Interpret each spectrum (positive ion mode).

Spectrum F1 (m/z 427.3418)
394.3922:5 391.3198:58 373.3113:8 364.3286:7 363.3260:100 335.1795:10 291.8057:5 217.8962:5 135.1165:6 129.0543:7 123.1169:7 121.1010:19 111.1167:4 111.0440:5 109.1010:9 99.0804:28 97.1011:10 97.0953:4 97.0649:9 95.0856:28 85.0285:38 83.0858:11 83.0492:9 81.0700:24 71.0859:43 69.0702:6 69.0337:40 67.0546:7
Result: Best ion formula, uncertain: C25H47O5+. (p = 0.53). Eluted at 7.5 min.
Peaks:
- 67.0546 C5H7+
- 69.0337 C4H5O+
- 69.0702 C5H9+
- 71.0859 C5H11+
- 81.0700 C6H9+
- 83.0492 C5H7O+
- 83.0858 C6H11+
- 85.0285 C4H5O2+
- 95.0856 C7H11+
- 97.0649 C6H9O+
- 97.1011 C7H13+
- 99.0804 C6H11O+
- 109.1010 C8H13+
- 111.0440 C6H7O2+
- 111.1167 C8H15+
- 121.1010 C9H13+
- 123.1169 C9H15+
- 129.0543 C6H9O3+
- 135.1165 C10H15+
- 363.3260 C24H43O2+ (CH2O2 + H2O lost)
- 373.3113 C25H41O2+ (3 H2O lost)
- 391.3198 C25H43O3+ (2 H2O lost)

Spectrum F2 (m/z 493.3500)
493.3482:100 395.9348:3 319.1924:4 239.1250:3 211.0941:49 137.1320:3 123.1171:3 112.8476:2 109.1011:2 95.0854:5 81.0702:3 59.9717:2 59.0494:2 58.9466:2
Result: Composition C27H50NaO6+; not identified further. (p = 0.99). Eluted at 7.9 min.
Peaks:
- 59.0494 C3H7O+
- 81.0702 C6H9+
- 95.0854 C7H11+
- 109.1011 C8H13+
- 123.1171 C9H15+
- 137.1320 C10H17+
- 211.0941 C9H16NaO4+
- 239.1250 C11H20NaO4+
- 493.3482 C27H50NaO6+ (precursor)

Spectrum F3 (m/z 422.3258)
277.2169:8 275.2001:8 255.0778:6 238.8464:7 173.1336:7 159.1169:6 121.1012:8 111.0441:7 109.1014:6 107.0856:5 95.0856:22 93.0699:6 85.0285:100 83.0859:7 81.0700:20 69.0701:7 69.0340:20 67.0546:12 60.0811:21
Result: Composition C25H44NO4+; not identified further. Likely class: Fatty Acyls. (p = 1.00). Eluted at 6.2 min.
Peaks:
- 60.0811 C3H10N+
- 67.0546 C5H7+
- 69.0340 C4H5O+
- 69.0701 C5H9+
- 81.0700 C6H9+
- 83.0859 C6H11+
- 85.0285 C4H5O2+
- 93.0699 C7H9+
- 95.0856 C7H11+
- 107.0856 C8H11+
- 109.1014 C8H13+
- 111.0441 C6H7O2+
- 121.1012 C9H13+
- 159.1169 C12H15+
- 275.2001 C18H27O2+ (C7H17NO2 lost)
- 277.2169 C18H29O2+ (C7H15NO2 lost)

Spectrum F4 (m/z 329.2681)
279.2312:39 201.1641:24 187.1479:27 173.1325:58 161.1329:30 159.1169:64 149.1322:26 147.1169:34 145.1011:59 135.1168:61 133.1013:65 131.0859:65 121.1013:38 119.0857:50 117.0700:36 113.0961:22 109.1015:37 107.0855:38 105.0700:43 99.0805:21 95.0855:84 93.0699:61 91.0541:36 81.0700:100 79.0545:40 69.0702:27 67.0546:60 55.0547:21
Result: Composition C19H37O4+; not identified further. (p = 0.99). Eluted at 6.7 min.
Peaks:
- 55.0547 C4H7+
- 67.0546 C5H7+
- 69.0702 C5H9+
- 79.0545 C6H7+
- 81.0700 C6H9+
- 91.0541 C7H7+
- 93.0699 C7H9+
- 95.0855 C7H11+
- 99.0805 C6H11O+
- 105.0700 C8H9+
- 107.0855 C8H11+
- 109.1015 C8H13+
- 113.0961 C7H13O+
- 117.0700 C9H9+
- 119.0857 C9H11+
- 121.1013 C9H13+
- 131.0859 C10H11+ (C9H26O4 lost)
- 133.1013 C10H13+ (C9H24O4 lost)
- 135.1168 C10H15+ (C9H22O4 lost)
- 145.1011 C11H13+ (C8H24O4 lost)
- 147.1169 C11H15+ (C8H22O4 lost)
- 149.1322 C11H17+ (C8H20O4 lost)
- 159.1169 C12H15+ (C7H22O4 lost)
- 161.1329 C12H17+ (C7H20O4 lost)
- 173.1325 C13H17+ (C6H20O4 lost)
- 279.2312 C18H31O2+ (CH6O2 lost)

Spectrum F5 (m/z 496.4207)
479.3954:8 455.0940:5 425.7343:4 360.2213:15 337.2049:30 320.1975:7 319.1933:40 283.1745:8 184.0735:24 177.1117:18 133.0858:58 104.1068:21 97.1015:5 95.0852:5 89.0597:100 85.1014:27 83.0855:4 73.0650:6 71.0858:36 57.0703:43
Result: Composition C26H58NO7+; not identified further. Likely class: Organooxygen compounds. (p = 0.99). Eluted at 7.9 min.
Peaks:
- 57.0703 C4H9+
- 71.0858 C5H11+
- 73.0650 C4H9O+
- 85.1014 C6H13+
- 95.0852 C7H11+
- 97.1015 C7H13+
- 283.1745 C12H27O7+
- 479.3954 C26H55O7+ (NH3 lost)

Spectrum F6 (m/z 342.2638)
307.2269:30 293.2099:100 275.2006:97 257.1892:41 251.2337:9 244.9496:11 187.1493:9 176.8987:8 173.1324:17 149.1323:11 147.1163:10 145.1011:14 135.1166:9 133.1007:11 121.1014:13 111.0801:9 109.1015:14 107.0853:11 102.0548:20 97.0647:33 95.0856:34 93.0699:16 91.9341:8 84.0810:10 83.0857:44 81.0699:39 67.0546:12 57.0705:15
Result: Composition C19H36NO4+; not identified further. (p = 1.00). Eluted at 6.2 min.
Peaks:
- 57.0705 C4H9+
- 67.0546 C5H7+
- 81.0699 C6H9+
- 83.0857 C6H11+
- 93.0699 C7H9+
- 95.0856 C7H11+
- 97.0647 C6H9O+
- 107.0853 C8H11+
- 109.1015 C8H13+
- 111.0801 C7H11O+
- 121.1014 C9H13+
- 133.1007 C10H13+
- 135.1166 C10H15+
- 145.1011 C11H13+ (C8H23NO4 lost)
- 147.1163 C11H15+ (C8H21NO4 lost)
- 149.1323 C11H17+ (C8H19NO4 lost)
- 173.1324 C13H17+ (C6H19NO4 lost)
- 257.1892 C18H25O+ (CH11NO3 lost)
- 275.2006 C18H27O2+ (CH9NO2 lost)
- 293.2099 C18H29O3+ (CH7NO lost)
- 307.2269 C19H31O3+ (H2O + NH3 lost)

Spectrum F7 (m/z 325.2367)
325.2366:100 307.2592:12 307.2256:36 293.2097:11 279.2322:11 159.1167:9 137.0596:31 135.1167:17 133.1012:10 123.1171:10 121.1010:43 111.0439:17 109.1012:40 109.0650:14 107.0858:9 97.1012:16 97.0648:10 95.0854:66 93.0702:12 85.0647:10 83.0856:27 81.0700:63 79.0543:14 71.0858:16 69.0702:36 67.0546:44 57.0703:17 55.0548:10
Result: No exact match. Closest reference: 8-hydroxy-8-(3-octyloxiran-2-yl)octanoic acid, CCCCCCCCC1OC1C(O)CCCCCCC(=O)O ([M+H-2H2O]+ 279.2319), shifted by +46.0055 (+CH2O2). That gives C19H33O4+. Treat the relationship as a lead only. Eluted at 6.0 min.
Peaks:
- 55.0548 C4H7+
- 57.0703 C4H9+
- 67.0546 C5H7+
- 69.0702 C5H9+
- 71.0858 C5H11+
- 79.0543 C6H7+
- 81.0700 C6H9+
- 83.0856 C6H11+
- 85.0647 C5H9O+
- 93.0702 C7H9+
- 95.0854 C7H11+
- 97.1012 C7H13+
- 107.0858 C8H11+
- 109.0650 C7H9O+
- 109.1012 C8H13+
- 121.1010 C9H13+
- 123.1171 C9H15+
- 133.1012 C10H13+ (C9H20O4 lost)
- 135.1167 C10H15+ (C9H18O4 lost)
- 137.0596 C8H9O2+ (C11H24O2 lost)
- 159.1167 C12H15+ (C7H18O4 lost)
- 279.2322 C18H31O2+ (CH2O2 lost)
- 307.2256 C19H31O3+ (H2O lost)
- 325.2366 C19H33O4+ (precursor)

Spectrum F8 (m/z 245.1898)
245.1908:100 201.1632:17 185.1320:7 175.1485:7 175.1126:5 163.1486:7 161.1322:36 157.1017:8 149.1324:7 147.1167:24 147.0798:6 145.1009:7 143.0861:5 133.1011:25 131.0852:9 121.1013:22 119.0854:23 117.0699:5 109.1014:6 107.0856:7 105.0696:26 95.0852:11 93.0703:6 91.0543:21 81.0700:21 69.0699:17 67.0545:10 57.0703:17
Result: Composition C17H25O+; not identified further. (p = 1.00). Eluted at 5.8 min.
Peaks:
- 57.0703 C4H9+ (C13H16O lost)
- 67.0545 C5H7+ (C12H18O lost)
- 69.0699 C5H9+ (C12H16O lost)
- 81.0700 C6H9+ (C11H16O lost)
- 91.0543 C7H7+ (C10H18O lost)
- 93.0703 C7H9+ (C10H16O lost)
- 95.0852 C7H11+ (C10H14O lost)
- 105.0696 C8H9+ (C9H16O lost)
- 107.0856 C8H11+ (C9H14O lost)
- 109.1014 C8H13+ (C9H12O lost)
- 117.0699 C9H9+ (C8H16O lost)
- 119.0854 C9H11+ (C8H14O lost)
- 121.1013 C9H13+ (C8H12O lost)
- 131.0852 C10H11+ (C7H14O lost)
- 133.1011 C10H13+ (C7H12O lost)
- 143.0861 C11H11+ (C6H14O lost)
- 145.1009 C11H13+ (C6H12O lost)
- 147.0798 C10H11O+ (C7H14 lost)
- 147.1167 C11H15+ (C6H10O lost)
- 149.1324 C11H17+ (C6H8O lost)
- 157.1017 C12H13+ (C5H12O lost)
- 161.1322 C12H17+ (C5H8O lost)
- 163.1486 C12H19+ (C5H6O lost)
- 175.1126 C12H15O+ (C5H10 lost)
- 175.1485 C13H19+ (C4H6O lost)
- 185.1320 C14H17+ (C3H8O lost)
- 201.1632 C15H21+ (C2H4O lost)
- 245.1908 C17H25O+ (precursor)

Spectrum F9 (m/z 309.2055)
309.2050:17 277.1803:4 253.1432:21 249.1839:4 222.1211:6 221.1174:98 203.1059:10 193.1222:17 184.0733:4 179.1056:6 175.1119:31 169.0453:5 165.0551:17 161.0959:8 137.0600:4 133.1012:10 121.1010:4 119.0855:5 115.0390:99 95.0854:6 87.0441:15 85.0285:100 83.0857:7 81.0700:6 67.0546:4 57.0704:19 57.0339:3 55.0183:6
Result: Likely formula C18H28O4 ([M+H]+, ion C18H29O4+). (p = 0.83). Eluted at 6.4 min.
Peaks:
- 55.0183 C3H3O+
- 57.0704 C4H9+
- 81.0700 C6H9+
- 83.0857 C6H11+
- 85.0285 C4H5O2+
- 87.0441 C4H7O2+
- 95.0854 C7H11+
- 115.0390 C5H7O3+ (C13H22O lost)
- 119.0855 C9H11+ (C9H18O4 lost)
- 121.1010 C9H13+ (C9H16O4 lost)
- 133.1012 C10H13+ (C8H16O4 lost)
- 161.0959 C11H13O+ (C7H16O3 lost)
- 165.0551 C9H9O3+ (C9H20O lost)
- 175.1119 C12H15O+ (C6H14O3 lost)
- 193.1222 C12H17O2+ (C6H12O2 lost)
- 221.1174 C13H17O3+ (C5H12O lost)
- 253.1432 C14H21O4+ (C4H8 lost)
- 309.2050 C18H29O4+ (precursor)

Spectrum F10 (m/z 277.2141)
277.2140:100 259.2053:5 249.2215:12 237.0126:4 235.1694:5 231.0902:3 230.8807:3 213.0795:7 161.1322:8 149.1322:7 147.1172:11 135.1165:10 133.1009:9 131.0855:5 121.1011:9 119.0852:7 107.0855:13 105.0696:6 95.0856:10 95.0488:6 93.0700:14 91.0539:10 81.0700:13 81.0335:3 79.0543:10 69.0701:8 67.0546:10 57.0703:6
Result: Composition C16H30NaO2+; not identified further. This ion alone may not settle the call. (p = 0.97). Eluted at 6.7 min.
Peaks:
- 57.0703 C4H9+
- 67.0546 C5H7+
- 69.0701 C5H9+
- 79.0543 C6H7+ (C10H23NaO2 lost)
- 81.0335 C5H5O+ (C11H25NaO lost)
- 81.0700 C6H9+ (C10H21NaO2 lost)
- 91.0539 C7H7+ (C9H23NaO2 lost)
- 93.0700 C7H9+ (C9H21NaO2 lost)
- 95.0488 C6H7O+ (C10H23NaO lost)
- 95.0856 C7H11+ (C9H19NaO2 lost)
- 105.0696 C8H9+ (C8H21NaO2 lost)
- 107.0855 C8H11+ (C8H19NaO2 lost)
- 119.0852 C9H11+ (C7H19NaO2 lost)
- 121.1011 C9H13+ (C7H17NaO2 lost)
- 133.1009 C10H13+ (C6H17NaO2 lost)
- 135.1165 C10H15+ (C6H15NaO2 lost)
- 147.1172 C11H15+ (C5H15NaO2 lost)
- 149.1322 C11H17+ (C5H13NaO2 lost)
- 277.2140 C16H30NaO2+ (precursor)

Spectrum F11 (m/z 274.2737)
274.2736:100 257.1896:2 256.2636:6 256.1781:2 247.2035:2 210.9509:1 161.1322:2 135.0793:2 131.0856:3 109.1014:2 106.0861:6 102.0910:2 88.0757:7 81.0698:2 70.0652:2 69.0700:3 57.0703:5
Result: Composition C16H36NO2+; not identified further. Likely class: Fatty Acyls. (p = 1.00). Eluted at 6.8 min.
Peaks:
- 57.0703 C4H9+
- 69.0700 C5H9+
- 81.0698 C6H9+ (C10H27NO2 lost)
- 109.1014 C8H13+ (C8H23NO2 lost)
- 256.2636 C16H34NO+ (H2O lost)
- 274.2736 C16H36NO2+ (precursor)

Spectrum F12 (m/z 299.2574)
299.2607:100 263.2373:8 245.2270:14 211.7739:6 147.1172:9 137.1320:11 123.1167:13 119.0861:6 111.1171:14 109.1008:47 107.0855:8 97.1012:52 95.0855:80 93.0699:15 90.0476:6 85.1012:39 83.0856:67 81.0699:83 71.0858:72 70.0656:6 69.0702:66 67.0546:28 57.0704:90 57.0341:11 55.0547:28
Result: Neutral formula C18H36O4 ([M+H-H2O]+); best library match 9,10-Dihydroxystearic acid, SMILES CCCCCCCCC(O)C(O)CCCCCCCC(=O)O. Shorthand FA 18:0;O2. Branching and double-bond position are not determined by this spectrum. Eluted at 7.4 min.
Peaks:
- 55.0547 C4H7+
- 57.0704 C4H9+
- 67.0546 C5H7+
- 69.0702 C5H9+
- 71.0858 C5H11+
- 81.0699 C6H9+
- 83.0856 C6H11+
- 85.1012 C6H13+
- 95.0855 C7H11+
- 97.1012 C7H13+
- 109.1008 C8H13+ (C10H22O3 lost)
- 111.1171 C8H15+ (C10H20O3 lost)
- 123.1167 C9H15+ (C9H20O3 lost)
- 147.1172 C11H15+ (C7H20O3 lost)
- 245.2270 C18H29+ (3 H2O lost)
- 263.2373 C18H31O+ (2 H2O lost)
- 299.2607 C18H35O3+ (precursor)

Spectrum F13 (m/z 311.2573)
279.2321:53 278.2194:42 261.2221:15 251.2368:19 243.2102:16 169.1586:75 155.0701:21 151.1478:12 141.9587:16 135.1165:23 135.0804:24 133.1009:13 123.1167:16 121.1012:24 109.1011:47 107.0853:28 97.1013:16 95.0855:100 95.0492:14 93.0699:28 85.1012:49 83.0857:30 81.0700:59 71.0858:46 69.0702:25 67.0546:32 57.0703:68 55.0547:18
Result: Level 3: related to the [M+H-H2O]+ ion of 8-hydroxy-8-(3-octyloxiran-2-yl)octanoic acid, CCCCCCCCC1OC1C(O)CCCCCCC(=O)O, with +CH2 (+14.0157 Da). That gives C19H35O3+. Suggests one more CH2 (methylated form or homolog). The formula is firmer than the structure. Eluted at 7.0 min.
Peaks:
- 55.0547 C4H7+
- 57.0703 C4H9+
- 67.0546 C5H7+
- 69.0702 C5H9+
- 71.0858 C5H11+
- 81.0700 C6H9+
- 83.0857 C6H11+
- 85.1012 C6H13+
- 93.0699 C7H9+
- 95.0855 C7H11+
- 97.1013 C7H13+
- 107.0853 C8H11+
- 109.1011 C8H13+
- 121.1012 C9H13+ (C10H22O3 lost)
- 123.1167 C9H15+ (C10H20O3 lost)
- 133.1009 C10H13+ (C9H22O3 lost)
- 135.1165 C10H15+ (C9H20O3 lost)
- 151.1478 C11H19+ (C8H16O3 lost)
- 169.1586 C11H21O+ (C8H14O2 lost)
- 243.2102 C18H27+ (CH8O3 lost)
- 251.2368 C17H31O+ (C2H4O2 lost)
- 261.2221 C18H29O+ (CH6O2 lost)
- 279.2321 C18H31O2+ (CH4O lost)

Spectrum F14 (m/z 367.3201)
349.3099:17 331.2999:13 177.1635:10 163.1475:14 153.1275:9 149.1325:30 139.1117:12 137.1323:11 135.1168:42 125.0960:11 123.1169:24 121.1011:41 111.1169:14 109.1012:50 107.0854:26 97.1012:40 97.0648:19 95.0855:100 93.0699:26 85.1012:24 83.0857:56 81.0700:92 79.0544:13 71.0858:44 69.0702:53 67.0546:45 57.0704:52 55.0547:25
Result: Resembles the [M+H]+ spectrum of FA 22:1 (m/z 339.3258); the precursor differs by +CO. Ion C23H43O3+, neutral C23H42O3. Eluted at 8.2 min.
Peaks:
- 55.0547 C4H7+
- 57.0704 C4H9+
- 67.0546 C5H7+
- 69.0702 C5H9+
- 71.0858 C5H11+
- 79.0544 C6H7+
- 81.0700 C6H9+
- 83.0857 C6H11+
- 85.1012 C6H13+
- 93.0699 C7H9+
- 95.0855 C7H11+
- 97.0648 C6H9O+
- 97.1012 C7H13+
- 107.0854 C8H11+
- 109.1012 C8H13+
- 111.1169 C8H15+
- 121.1011 C9H13+
- 123.1169 C9H15+
- 125.0960 C8H13O+
- 135.1168 C10H15+
- 137.1323 C10H17+
- 139.1117 C9H15O+
- 149.1325 C11H17+
- 153.1275 C10H17O+
- 163.1475 C12H19+
- 177.1635 C13H21+ (C10H22O3 lost)
- 331.2999 C23H39O+ (2 H2O lost)
- 349.3099 C23H41O2+ (H2O lost)

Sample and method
Sample origin: Mus musculus
Acquired on: Q Exactive
Treatment: sleep deprivation
Extract: methanol-water (4:1)
Method: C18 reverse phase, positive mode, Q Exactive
Strain: C57BL/6N
Material: serum
Title: ONR Primary - plasma
Accession: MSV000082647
